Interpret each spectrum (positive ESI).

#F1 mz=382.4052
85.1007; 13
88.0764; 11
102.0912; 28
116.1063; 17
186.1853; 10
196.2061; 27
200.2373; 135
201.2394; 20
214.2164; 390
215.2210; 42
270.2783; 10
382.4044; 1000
C25H52NO+; most likely C25H51NO as [M+H]+. No structure assigned. Confidence 0.86. Retention 1221 s.
Peaks:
  102.0912 = C5H12NO+
  116.1063 = C6H14NO+
  196.2061 = C13H26N+ (C12H26O lost)
  200.2373 = C13H30N+ (C12H22O lost)
  214.2164 = C13H28NO+ (C12H24 lost)
  382.4044 = C25H52NO+ (precursor)
Structure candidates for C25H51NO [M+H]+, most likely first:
  N-dodecyl-N-methyldodecanamide, CCCCCCCCCCCCN(C)C(=O)CCCCCCCCCCC, p=0.48
  N-dodecyltridecanamide, CCCCCCCCCCCCNC(=O)CCCCCCCCCCCC, p=0.09
  N-dodecyl-11-methyldodecanamide, CCCCCCCCCCCCNC(=O)CCCCCCCCCC(C)C, p=0.04
  something else, p=0.39

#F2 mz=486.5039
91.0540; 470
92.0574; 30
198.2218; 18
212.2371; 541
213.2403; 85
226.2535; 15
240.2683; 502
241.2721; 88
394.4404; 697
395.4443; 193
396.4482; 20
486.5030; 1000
C34H64N+; most likely C34H64N as [M]+. No structure assigned. Confidence 0.96. Retention 1210 s.
Peaks:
  91.0540 = C7H7+
  212.2371 = C14H30N+
  240.2683 = C16H34N+
  394.4404 = C27H56N+ (C7H8 lost)
  486.5030 = C34H64N+ (precursor)
Structure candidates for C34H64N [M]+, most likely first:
  CCCCCCCCCCCCCC[N+](C)(CCCCCCCCCCCC)Cc1ccccc1 (in silico), p=0.17
  benzyl-methyl-di(tridecyl)azanium, CCCCCCCCCCCCC[N+](C)(CCCCCCCCCCCCC)Cc1ccccc1, p=0.06
  something else, p=0.77

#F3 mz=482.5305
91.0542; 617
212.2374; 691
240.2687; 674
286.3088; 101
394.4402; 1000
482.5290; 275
Ion formula C32H68NO+; adduct and structure open. Confidence 0.99. Retention 1239 s.
Peaks:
  212.2374 = C14H30N+
  240.2687 = C16H34N+
  394.4402 = C27H56N+ (C5H12O lost)
  482.5290 = C32H68NO+ (precursor)

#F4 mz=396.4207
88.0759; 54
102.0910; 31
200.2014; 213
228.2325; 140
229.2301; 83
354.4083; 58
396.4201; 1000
C26H54NO+; most likely C26H53NO as [M+H]+. No structure assigned. Confidence 0.92. Retention 1202 s.
Peaks:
  88.0759 = C4H10NO+
  102.0910 = C5H12NO+
  200.2014 = C12H26NO+ (C14H28 lost)
  228.2325 = C14H30NO+ (C12H24 lost)
  354.4083 = C24H52N+ (C2H2O lost)
  396.4201 = C26H54NO+ (precursor)
Structure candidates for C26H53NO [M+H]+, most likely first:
  N-tetradecyldodecanamide, CCCCCCCCCCCCCCNC(=O)CCCCCCCCCCC, p=0.44
  N-dodecyltetradecanamide, CCCCCCCCCCCCCC(=O)NCCCCCCCCCCCC, p=0.27
  N-octyloctadecanamide, CCCCCCCCCCCCCCCCCC(=O)NCCCCCCCC, p=0.03
  something else, p=0.26

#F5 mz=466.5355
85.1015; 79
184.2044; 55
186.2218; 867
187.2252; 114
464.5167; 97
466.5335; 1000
Ion formula C32H68N+; adduct and structure open. Class: Organonitrogen compounds. Confidence 1.00. Retention 1324 s.
Peaks:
  85.1015 = C6H13+
  186.2218 = C12H28N+
  466.5335 = C32H68N+ (precursor)

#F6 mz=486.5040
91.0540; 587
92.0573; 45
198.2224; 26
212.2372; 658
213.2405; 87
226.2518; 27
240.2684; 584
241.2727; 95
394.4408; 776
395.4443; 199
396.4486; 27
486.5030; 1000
C34H64N+; most likely C34H64N as [M]+. No structure assigned. Confidence 0.96. Retention 1301 s.
Peaks:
  91.0540 = C7H7+
  212.2372 = C14H30N+
  240.2684 = C16H34N+
  394.4408 = C27H56N+ (C7H8 lost)
  486.5030 = C34H64N+ (precursor)
Structure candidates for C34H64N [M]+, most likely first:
  CCCCCCCCCCCCCC[N+](C)(CCCCCCCCCCCC)Cc1ccccc1 (in silico), p=0.17
  benzyl-methyl-di(tridecyl)azanium, CCCCCCCCCCCCC[N+](C)(CCCCCCCCCCCCC)Cc1ccccc1, p=0.06
  something else, p=0.77

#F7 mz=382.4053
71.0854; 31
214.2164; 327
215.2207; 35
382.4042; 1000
Ion formula C25H52NO+; adduct and structure open. Confidence 0.99. Retention 1249 s.
Peaks:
  71.0854 = C5H11+
  214.2164 = C13H28NO+ (C12H24 lost)
  382.4042 = C25H52NO+ (precursor)
Structure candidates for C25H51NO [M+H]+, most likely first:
  N-dodecyl-11-methyldodecanamide, CCCCCCCCCCCCNC(=O)CCCCCCCCCC(C)C, p=0.38
  N-dodecyltridecanamide, CCCCCCCCCCCCNC(=O)CCCCCCCCCCCC, p=0.29
  N-dodecyl-2-methyldodecanamide, CCCCCCCCCCCCNC(=O)C(C)CCCCCCCCCC, p=0.09
  something else, p=0.24

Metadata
MS platform: impact
Run details: run type: blank
Project: Burkholderia trimethoprim LB
